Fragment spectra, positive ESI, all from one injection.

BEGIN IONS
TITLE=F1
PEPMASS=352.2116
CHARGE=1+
229.1583 21
231.1743 45 C16H23O+
243.1744 31 C17H23O+
257.1534 70 C17H21O2+ (loss of C2H9NO3)
259.1690 18
271.1689 26
275.1641 64 C17H23O3+ (loss of C2H7NO2)
285.1483 100 C18H21O3+ (loss of CH9NO2)
303.1590 77 C18H23O4+ (loss of CH7NO)
317.1749 23 C19H25O4+ (loss of H2O + NH3)
END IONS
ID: C19H30NO5+; most likely C19H26O5 as [M+NH4]+. No structure assigned. Retention 9.8 min.

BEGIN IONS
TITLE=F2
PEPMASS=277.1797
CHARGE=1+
95.0860 24 C7H11+
109.1015 21 C8H13+
121.1012 21 C9H13+
147.1168 100 C11H15+
157.1012 22
171.1172 26
199.1483 21 C15H19+ (loss of C2H6O3)
217.1230 23 C14H17O2+ (loss of C3H8O)
259.1698 47 C17H23O2+ (loss of H2O)
277.1793 97 precursor
END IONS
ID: Ion formula C17H25O3+; adduct and structure open. Retention 9.9 min.

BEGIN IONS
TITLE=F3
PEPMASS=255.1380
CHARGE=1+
91.0548 19 C7H7+
95.0497 21 C6H7O+
105.0339 100 C7H5O+
159.0805 18 C11H11O+ (loss of C6H8O)
194.1091 20 C15H14+•
209.1327 42 C16H17+ (loss of CH2O2)
222.1040 33 C16H14O+•
227.1431 24 C16H19O+ (loss of CO)
237.1279 33 C17H17O+ (loss of H2O)
255.1384 95 precursor
END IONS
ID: Ion formula C17H19O2+; adduct and structure open. Retention 9.9 min.

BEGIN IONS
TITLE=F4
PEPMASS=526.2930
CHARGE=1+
79.0549 16 C6H7+
81.0705 13 C6H9+
91.0547 19 C7H7+
93.0704 18 C7H9+
95.0860 9 C7H11+
105.0703 12 C8H9+
107.0858 8 C8H11+
119.0858 11 C9H11+
131.0857 10 C10H11+
385.2737 100 C25H37O3+
END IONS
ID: Lipid: LPE 22:6 (C27H44NO7P, [M+H]+). Retention 9.9 min.

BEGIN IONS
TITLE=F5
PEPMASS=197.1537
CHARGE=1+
81.0705 7 C6H9+
83.0499 7 C5H7O+
95.0860 11 C7H11+
109.1018 6 C8H13+ (loss of C4H8O2)
123.0809 6 C8H11O+ (loss of C4H10O)
133.1017 6
141.0547 17
141.0910 100 C8H13O2+ (loss of C4H8)
179.1065 17
197.1534 84 precursor
END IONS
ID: Ion formula C12H21O2+; adduct and structure open. Retention 9.9 min.

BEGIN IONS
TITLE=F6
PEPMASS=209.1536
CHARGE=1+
85.0290 23 C4H5O2+
93.0704 4 C7H9+
99.0448 7 C5H7O2+
107.0860 5 C8H11+
111.1171 19 C8H15+ (loss of C5H6O2)
121.1015 4 C9H13+ (loss of C4H8O2)
133.1016 4
191.1069 4
191.1428 3 C13H19O+ (loss of H2O)
209.1534 100 precursor
END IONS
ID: Ion formula C13H21O2+; adduct and structure open. Retention 9.9 min.

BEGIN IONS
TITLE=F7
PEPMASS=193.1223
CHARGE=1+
95.0857 10 C7H11+ (loss of C5H6O2)
105.0701 11 C8H9+ (loss of C4H8O2)
119.0855 18 C9H11+ (loss of C3H6O2)
123.0807 13 C8H11O+ (loss of C4H6O)
133.1012 24
135.1166 10 C10H15+ (loss of C2H2O2)
147.1169 15 C11H15+ (loss of CH2O2)
151.1117 11 C10H15O+ (loss of C2H2O)
175.1484 13
193.1221 100 precursor
END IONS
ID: Ion formula C12H17O2+; adduct and structure open. Retention 10.0 min.
Chance of each structure for C12H18O3 [M+H-H2O]+: Jasmonic acid, CCC=CCC1C(=O)CCC1CC(=O)O: 0.18; other: 0.82

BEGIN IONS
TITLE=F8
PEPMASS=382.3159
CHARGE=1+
85.1018 18 C6H13+
89.0603 100 C4H9O2+
105.0703 5 C8H9+
107.0859 5 C8H11+
133.0860 53
151.0967 6 C6H15O4+
177.1128 11 C8H17O4+
215.2009 6
239.1490 23 C10H23O6+
365.2899 30 C19H41O6+ (loss of NH3)
END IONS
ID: C19H44NO6+; most likely C19H40O6 as [M+NH4]+. No structure assigned. Class: Organooxygen compounds. Retention 10.0 min.
Chance of each structure for C19H40O6 [M+NH4]+: 3,6,9,12,15-Pentaoxatetracosan-1-ol, CCCCCCCCCOCCOCCOCCOCCOCCO: 0.30; CC(C)CCCCCCOCCOCCOCCOCCOCCO: 0.05; CCCCCC(C)CCOCCOCCOCCOCCOCCO: 0.03; other: 0.62

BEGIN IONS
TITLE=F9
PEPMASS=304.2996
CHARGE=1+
91.0548 45 C7H7+
212.2373 27 C14H30N+ (loss of C7H8)
304.2998 100 precursor
END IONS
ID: [M]+ of C21H38N: Benzododecinium, CCCCCCCCCCCC[N+](C)(C)Cc1ccccc1, or an isomer much like it. Class: Benzene and substituted derivatives. Retention 10.0 min.
Chance of each structure for C21H38N [M]+: Benzododecinium, CCCCCCCCCCCC[N+](C)(C)Cc1ccccc1: 0.97; other: 0.03

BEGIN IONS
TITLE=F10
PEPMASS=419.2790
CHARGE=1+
85.0654 8 C5H9O+
95.0860 7 C7H11+
107.0861 9 C8H11+
123.0808 7 C8H11O+
135.0806 13 C9H11O+
145.1011 8
181.1223 28 C11H17O2+
209.1171 42 C12H17O3+
401.2335 8
419.2802 100 precursor
END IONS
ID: Ion formula C25H39O5+; adduct and structure open. Retention 10.0 min.

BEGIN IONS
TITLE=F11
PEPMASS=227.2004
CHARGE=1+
81.0705 36 C6H9+
85.0655 16 C5H9O+
93.0704 17 C7H9+
95.0861 57 C7H11+
107.0860 17 C8H11+
109.1016 47 C8H13+
121.1014 17 C9H13+
135.1169 26
191.1794 18 C14H23+ (loss of 2 H2O)
227.2005 100 precursor
END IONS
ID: C14H27O2+; most likely C14H26O2 as [M+H]+. No structure assigned. Retention 10.1 min.
Chance of each structure for C14H26O2 [M+H]+: 14-hydroxytetradec-9-en-2-one, CC(=O)CCCCCCC=CCCCCO: 0.12; other: 0.88

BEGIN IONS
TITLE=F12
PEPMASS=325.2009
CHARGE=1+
111.0444 5 C6H7O2+
153.0547 9 C8H9O3+
181.0495 5 C9H9O4+
191.1068 6 C12H15O2+
209.1173 100 C12H17O3+
237.1122 85 C13H17O4+ (loss of C5H12O)
269.1383 16 C14H21O5+ (loss of C4H8)
293.1747 6 C17H25O4+ (loss of CH4O)
END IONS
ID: Tentative composition C18H29O5+. Retention 10.1 min.

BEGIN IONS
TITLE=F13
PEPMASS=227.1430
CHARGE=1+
81.0705 50 C6H9+
93.0704 20 C7H9+
95.0860 81 C7H11+
99.0809 22 C6H11O+
107.0859 20 C8H11+
109.1016 33 C8H13+
121.1014 23 C9H13+
135.1169 31 C10H15+ (loss of C6H4O)
191.1794 23
227.1430 100 precursor
END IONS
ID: Ion formula C16H19O+; adduct and structure open. Retention 10.1 min.

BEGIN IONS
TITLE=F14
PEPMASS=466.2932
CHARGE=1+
81.0706 11 C6H9+
83.0862 6 C6H11+
93.0704 6 C7H9+
95.0862 13 C7H11+
107.0860 6 C8H11+
121.1012 8 C9H13+
155.0104 14 C3H8O5P+
294.2786 10
312.2615 16
325.2738 100 C20H37O3+
END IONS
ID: lysophosphatidylethanolamine; LPE 17:1; C22H44NO7P; [M+H]+. Retention 10.1 min.

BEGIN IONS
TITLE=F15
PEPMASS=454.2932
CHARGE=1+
81.0706 10 C6H9+
85.1019 6 C6H13+
95.0861 12 C7H11+
107.0858 8 C8H11+
109.1017 8 C8H13+
119.0858 6 C9H11+
123.1172 5 C9H15+
133.1016 7
255.2329 11 C16H31O2+
313.2735 100 C19H37O3+
END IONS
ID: [M+H]+ of LPE 16:0, C21H44NO7P (rule-based lipid annotation). Retention 10.1 min.

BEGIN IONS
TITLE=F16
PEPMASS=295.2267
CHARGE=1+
81.0704 22 C6H9+
95.0861 29 C7H11+
107.0860 26 C8H11+
109.1015 45 C8H13+
121.1013 21 C9H13+
135.1170 17 C10H15+
149.1326 100 C11H17+
249.2216 18 C17H29O+ (loss of CH2O2)
277.2163 55 C18H29O2+ (loss of H2O)
295.2284 31 precursor
END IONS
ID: Ion formula C18H31O3+; adduct and structure open. Retention 10.1 min.

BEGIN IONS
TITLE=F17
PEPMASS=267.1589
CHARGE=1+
95.0860 43 C7H11+
109.1015 25 C8H13+
123.0807 50 C8H11O+
123.1170 46 C9H15+
151.1481 32 C11H19+
155.1066 26 C9H15O2+
161.1323 24 C12H17+
179.1430 100 C12H19O+ (loss of C3H4O3)
207.1382 25 C13H19O2+ (loss of C2H4O2)
267.1598 33 precursor
END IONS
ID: Ion formula C15H23O4+; adduct and structure open. Retention 10.1 min.

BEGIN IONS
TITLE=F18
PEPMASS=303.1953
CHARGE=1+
81.0341 27 C5H5O+
95.0861 39 C7H11+
107.0858 41 C8H11+
119.0858 29 C9H11+
121.1014 37 C9H13+
133.1015 27
243.1743 33 C17H23O+ (loss of C2H4O2)
271.1694 27 C18H23O2+ (loss of CH4O)
285.1852 54 C19H25O2+ (loss of H2O)
303.1955 100 precursor
END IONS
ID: Ion formula C19H27O3+; adduct and structure open. Retention 10.1 min.

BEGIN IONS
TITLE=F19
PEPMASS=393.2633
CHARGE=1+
97.0654 8 C6H9O+
109.1015 37 C8H13+
113.0601 9 C6H9O2+
137.0962 100 C9H13O+
153.0911 38 C9H13O2+
155.1067 11 C9H15O2+
165.1276 8 C11H17O+
183.1380 27 C11H19O2+
193.1224 18 C12H17O2+
211.1325 20 C12H19O3+
END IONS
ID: Ion formula C23H37O5+; adduct and structure open. Retention 10.1 min.

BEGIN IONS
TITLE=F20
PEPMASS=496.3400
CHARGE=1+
86.0971 12 C5H12N+
104.1075 21 C5H14NO+
125.0000 7 C2H6O4P+
184.0734 100 C5H15NO4P+
END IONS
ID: LPC 16:0, C24H50NO7P, [M+H]+; lysophosphatidylcholine by its class-specific fragments. The spectrum gives chain length, not branching or attachment site. Retention 10.1 min.

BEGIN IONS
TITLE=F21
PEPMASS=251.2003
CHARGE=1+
95.0497 100 C6H7O+
95.0861 23 C7H11+
107.0858 33 C8H11+
109.1016 25 C8H13+
121.1013 25 C9H13+
153.0914 27 C9H13O2+ (loss of C7H14)
191.1065 32
191.1430 25 C13H19O+ (loss of C3H8O)
193.1587 28 C13H21O+ (loss of C3H6O)
251.1989 38 precursor
END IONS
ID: Ion formula C16H27O2+; adduct and structure open. Retention 10.2 min.
Chance of each structure for C16H26O2 [M+H]+: Sclareolide, CC1(C)CCCC2(C)C1CCC1(C)OC(=O)CC12: 0.13; CC=CC=CC(=O)OC1CC(C)CCC1C(C)C: 0.06; 3,7-dimethyloct-6-enyl (2E,4E)-hexa-2,4-dienoate, CC=CC=CC(=O)OCCC(C)CCC=C(C)C: 0.04; hexadeca-3,5-diene-2,15-dione, CC(=O)C=CC=CCCCCCCCCC(C)=O: 0.03; other: 0.74

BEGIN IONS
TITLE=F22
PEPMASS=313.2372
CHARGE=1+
81.0704 99 C6H9+
95.0860 64 C7H11+
107.0859 100 C8H11+
109.1017 55 C8H13+
119.0862 55 C9H11+
121.1013 63 C9H13+
239.1424 59
253.1593 77
277.2163 71 C18H29O2+ (loss of 2 H2O)
281.1535 58
END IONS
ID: Ion formula C18H33O4+; adduct and structure open. Retention 10.2 min.

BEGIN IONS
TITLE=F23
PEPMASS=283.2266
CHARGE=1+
81.0705 24 C6H9+
95.0860 30 C7H11+
107.0859 16 C8H11+
109.1016 17 C8H13+
121.1014 29 C9H13+
135.1169 19 C10H15+
147.1168 19 C11H15+
229.1949 17 C17H25+ (loss of 3 H2O)
247.2055 21 C17H27O+ (loss of 2 H2O)
265.2160 100 C17H29O2+ (loss of H2O)
END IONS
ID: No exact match. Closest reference: FA 18:2;O ([M+H]+ 297.2424), shifted by -14.0157 (-CH2). So [M+H]+ of C17H30O3. Probably one CH2 fewer (demethylated form or lower homolog); the site is not known. The scaffold is a hypothesis. Retention 10.3 min.

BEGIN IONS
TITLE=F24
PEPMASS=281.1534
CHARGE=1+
91.0546 8 C7H7+
95.0860 13 C7H11+
105.0339 29 C7H5O+
105.0702 9 C8H9+
119.0859 8 C9H11+
175.0754 96 C11H11O2+
235.1486 23 C18H19+ (loss of CH2O2)
249.1481 13
263.1431 100 C19H19O+ (loss of H2O)
281.1533 57 precursor
END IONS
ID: Ion formula C19H21O2+; adduct and structure open. Retention 10.3 min.

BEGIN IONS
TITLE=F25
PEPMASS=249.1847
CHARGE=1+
95.0860 10 C7H11+
105.0704 13 C8H9+
107.0858 11 C8H11+
119.0858 13 C9H11+
121.1012 11 C9H13+
133.1013 15
147.1168 10 C11H15+
175.1118 14 C12H15O+ (loss of C4H10O)
193.1223 37 C12H17O2+ (loss of C4H8)
249.1849 100 precursor
END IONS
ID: Ion formula C16H25O2+; adduct and structure open. May be an in-source fragment. Retention 10.3 min.

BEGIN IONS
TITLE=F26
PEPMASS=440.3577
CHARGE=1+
75.0448 11 C3H7O2+
85.1018 25 C6H13+
89.0602 100 C4H9O2+
98.9846 7
133.0861 45
177.1119 14 C8H17O4+
229.2167 7 C14H29O2+
283.1758 11 C12H27O7+
358.1510 15
423.3306 15
END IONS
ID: C22H50NO7+; most likely C22H46O7 as [M+NH4]+. No structure assigned. Class: Organooxygen compounds. Retention 10.3 min.
Chance of each structure for C22H46O7 [M+NH4]+: CCCCCCCCCCOCCOCCOCCOCCOCCOCCO: 0.44; CC(C)CCCCCCCOCCOCCOCCOCCOCCOCCO: 0.05; other: 0.51

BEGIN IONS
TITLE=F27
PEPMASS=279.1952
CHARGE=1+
131.0856 5 C10H11+
145.1013 21
159.1169 19
191.1067 13 C12H15O2+ (loss of C5H12O)
201.1638 20 C15H21+ (loss of C2H6O3)
205.1227 8 C13H17O2+ (loss of C4H10O)
219.1742 9 C15H23O+ (loss of C2H4O2)
247.1693 100 C16H23O2+ (loss of CH4O)
279.1956 4 precursor
END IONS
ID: Ion formula C17H27O3+; adduct and structure open. Retention 10.3 min.

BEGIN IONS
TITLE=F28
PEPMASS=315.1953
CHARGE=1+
81.0706 17 C6H9+
95.0861 19 C7H11+
109.0652 17 C7H9O+
109.1017 16 C8H13+
121.1012 16 C9H13+
171.1167 17
187.1112 25
269.1895 18
297.1855 32 C20H25O2+ (loss of H2O)
315.1956 100 precursor
END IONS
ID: Ion formula C20H27O3+; adduct and structure open. Retention 10.3 min.

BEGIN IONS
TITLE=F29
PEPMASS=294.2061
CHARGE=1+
161.0961 32 C11H13O+
165.0546 16 C9H9O3+
175.1117 8 C12H15O+
179.1066 7 C11H15O2+
203.1066 39
221.1171 100 C13H17O3+ (loss of C4H11N)
END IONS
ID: Ion formula C17H28NO3+; adduct and structure open. Class: Benzene and substituted derivatives. Retention 10.3 min.

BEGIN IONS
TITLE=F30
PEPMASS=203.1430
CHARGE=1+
119.0857 5 C9H11+ (loss of C5H8O)
133.1011 2
147.1167 2 C11H15+ (loss of C3H4O)
157.1012 7
159.1169 2
161.0961 4 C11H13O+ (loss of C3H6)
161.1323 3 C12H17+ (loss of C2H2O)
170.1090 12 C13H14+•
185.1326 29 C14H17+ (loss of H2O)
203.1432 100 precursor
END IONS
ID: Ion formula C14H19O+; adduct and structure open. Retention 10.4 min.

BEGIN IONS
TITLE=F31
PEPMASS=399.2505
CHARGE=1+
83.0861 23 C6H11+
98.9846 18 H4O4P+
101.0965 23 C6H13O+ (piece *CCOCCCC)
125.0000 6 C2H6O4P+
143.0104 16 C2H8O5P+
199.0730 100 C6H16O5P+
299.1617 36 C12H28O6P+ (piece *OP(=O)(OCCOCCCC)OCCOCCCC)
399.2520 5 precursor
END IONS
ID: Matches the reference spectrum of Tri(butoxyethyl)phosphate. Formula C18H39O7P, ion [M+H]+, structure CCCCOCCOP(=O)(OCCOCCCC)OCCOCCCC. (Organic acids and derivatives > Organic phosphoric acids and derivatives). Retention 10.4 min.

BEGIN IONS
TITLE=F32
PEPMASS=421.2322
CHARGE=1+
141.0890 1 C6H14NaO2+
146.9818 36 C2H5NaO4P+
203.0445 5 C6H13NaO4P+
221.0550 11 C6H15NaO5P+
321.1437 33 C12H27NaO6P+
421.2327 100 precursor
END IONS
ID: C18H39NaO7P+; most likely C18H39O7P as [M+Na]+. No structure assigned. Class: Organic phosphoric acids and derivatives. Retention 10.4 min.
Chance of each structure for C18H39O7P [M+Na]+: Tri(butoxyethyl)phosphate, CCCCOCCOP(=O)(OCCOCCCC)OCCOCCCC: 0.17; other: 0.83

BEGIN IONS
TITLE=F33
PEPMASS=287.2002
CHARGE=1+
95.0861 35 C7H11+
107.0858 28 C8H11+
119.0858 30 C9H11+
121.1014 35 C9H13+
133.1012 93
145.1013 28
157.1012 30
171.1166 37
227.1426 31
287.2003 100 precursor
END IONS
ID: Ion formula C19H27O2+; adduct and structure open. Retention 10.4 min.

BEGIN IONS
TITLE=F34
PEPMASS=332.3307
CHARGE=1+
91.0547 48 C7H7+
240.2685 28 C16H34N+ (loss of C7H8)
332.3311 100 precursor
END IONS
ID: [M]+ of C23H42N: Benzyl-dimethyl-tetradecylammonium, CCCCCCCCCCCCCC[N+](C)(C)Cc1ccccc1, or an isomer much like it. Class: Benzene and substituted derivatives. Retention 10.4 min.
Chance of each structure for C23H42N [M]+: Benzyl-dimethyl-tetradecylammonium, CCCCCCCCCCCCCC[N+](C)(C)Cc1ccccc1: 0.96; other: 0.04

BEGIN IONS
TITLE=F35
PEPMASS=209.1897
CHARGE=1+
83.0497 12 C5H7O+
95.0860 15 C7H11+
97.0652 8 C6H9O+
107.0859 9 C8H11+
111.0807 18 C7H11O+ (loss of C7H14)
125.0965 14 C8H13O+ (loss of C6H12)
135.1172 14 C10H15+ (loss of C4H10O)
153.1275 26 C10H17O+ (loss of C4H8)
167.1430 24 C11H19O+ (loss of C3H6)
209.1898 100 precursor
END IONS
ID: Ion formula C14H25O+; adduct and structure open. Retention 10.4 min.

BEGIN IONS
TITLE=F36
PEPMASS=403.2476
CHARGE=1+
95.0861 79 C7H11+
105.0702 26 C8H9+
107.0859 22 C8H11+
109.1015 26 C8H13+
133.1013 100
137.0962 31 C9H13O+
151.0754 24 C9H11O2+
161.1324 52 C12H17+
169.0861 39 C9H13O3+
195.1017 24 C11H15O3+
END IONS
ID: Ion formula C24H35O5+; adduct and structure open. Retention 10.5 min.

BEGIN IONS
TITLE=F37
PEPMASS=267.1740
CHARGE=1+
81.0705 32 C6H9+
83.0861 22 C6H11+
95.0860 43 C7H11+
109.1015 35 C8H13+
179.1431 31 C12H19O+ (loss of C7H4)
183.1170 32 C14H15+ (loss of C5H8O)
207.1174 31 C16H15+ (loss of C3H8O)
211.1117 26 C15H15O+ (loss of C4H8)
249.1642 41 C19H21+ (loss of H2O)
267.1743 100 precursor
END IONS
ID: Ion formula C19H23O+; adduct and structure open. Retention 10.5 min.

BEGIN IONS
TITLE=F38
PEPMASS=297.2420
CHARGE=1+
81.0705 29 C6H9+
95.0860 36 C7H11+
97.0653 17 C6H9O+
107.0859 17 C8H11+
109.1015 21 C8H13+
121.1014 40 C9H13+
135.1169 27 C10H15+
161.1325 18 C12H17+
261.2212 27 C18H29O+ (loss of 2 H2O)
279.2318 100 C18H31O2+ (loss of H2O)
END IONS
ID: Ion formula C18H33O3+; adduct and structure open. Retention 10.5 min.

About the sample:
Source given for the study: environmental samples
Acquired on: Q Exactive
Preparation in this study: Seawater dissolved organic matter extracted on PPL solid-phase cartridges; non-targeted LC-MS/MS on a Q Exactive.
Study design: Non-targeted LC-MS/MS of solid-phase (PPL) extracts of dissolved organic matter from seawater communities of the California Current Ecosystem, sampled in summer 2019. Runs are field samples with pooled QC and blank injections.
Extract: PPL solid-phase extraction
Setting: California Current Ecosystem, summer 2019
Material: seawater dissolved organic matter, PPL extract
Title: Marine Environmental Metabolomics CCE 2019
